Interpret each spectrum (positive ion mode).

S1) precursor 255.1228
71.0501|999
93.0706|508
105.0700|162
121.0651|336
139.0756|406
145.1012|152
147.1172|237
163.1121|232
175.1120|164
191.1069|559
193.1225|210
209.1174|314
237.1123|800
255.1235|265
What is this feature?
Composition C13H19O5+; not identified further. It comes off at 82 s.
Peak assignments: 71.0501: C4H7O+ loss of C9H12O4 | 93.0706: C7H9+ loss of C6H10O5 | 105.0700: C8H9+ loss of C5H10O5 | 121.0651: C8H9O+ loss of C5H10O4 | 139.0756: C8H11O2+ loss of C5H8O3 | 145.1012: C11H13+ loss of C2H6O5 | 147.1172: C11H15+ loss of C2H4O5 | 163.1121: C11H15O+ loss of C2H4O4 | 175.1120: C12H15O+ loss of CH4O4 | 191.1069: C12H15O2+ loss of CH2O2 + H2O | 193.1225: C12H17O2+ loss of CH2O3 | 209.1174: C12H17O3+ loss of CH2O2 | 237.1123: C13H17O4+ loss of H2O | 255.1235: C13H19O5+ precursor

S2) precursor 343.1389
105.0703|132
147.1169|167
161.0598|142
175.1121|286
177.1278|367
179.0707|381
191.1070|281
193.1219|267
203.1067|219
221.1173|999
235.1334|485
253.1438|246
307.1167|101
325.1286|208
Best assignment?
Composition C16H23O8+; not identified further. It comes off at 84 s.
Peak assignments: 105.0703: C8H9+ | 147.1169: C11H15+ loss of C5H8O8 | 161.0598: C10H9O2+ loss of C6H14O6 | 175.1121: C12H15O+ loss of C4H8O7 | 177.1278: C12H17O+ loss of C4H6O7 | 179.0707: C10H11O3+ loss of C6H12O5 | 191.1070: C12H15O2+ loss of C4H8O6 | 203.1067: C13H15O2+ loss of C3H8O6 | 221.1173: C13H17O3+ loss of C3H6O5 | 235.1334: C14H19O3+ loss of C2H4O5 | 253.1438: C14H21O4+ loss of C2H2O4 | 325.1286: C16H21O7+ loss of H2O

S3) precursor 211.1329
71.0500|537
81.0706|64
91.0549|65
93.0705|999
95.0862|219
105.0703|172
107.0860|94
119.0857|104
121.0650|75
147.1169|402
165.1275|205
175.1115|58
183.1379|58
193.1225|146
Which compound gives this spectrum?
Composition C12H19O3+; not identified further. It comes off at 93 s.
Peak assignments: 71.0500: C4H7O+ loss of C8H12O2 | 81.0706: C6H9+ loss of C6H10O3 | 91.0549: C7H7+ loss of C5H12O3 | 93.0705: C7H9+ loss of C5H10O3 | 95.0862: C7H11+ loss of C5H8O3 | 105.0703: C8H9+ loss of C4H10O3 | 107.0860: C8H11+ loss of C4H8O3 | 119.0857: C9H11+ loss of C3H8O3 | 121.0650: C8H9O+ loss of C4H10O2 | 147.1169: C11H15+ loss of CH2O2 + H2O | 165.1275: C11H17O+ loss of CH2O2 | 175.1115: C12H15O+ loss of 2 H2O | 183.1379: C11H19O2+ loss of CO | 193.1225: C12H17O2+ loss of H2O

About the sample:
Species: Secamone ligustrifolia
Mass spectrometer: Q Exactive
Material: leaves
Method: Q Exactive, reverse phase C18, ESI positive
Extract: ethyl acetate (100%)
Title: sdiv ecometabolomics toydataset
Tags: ecometabolomics
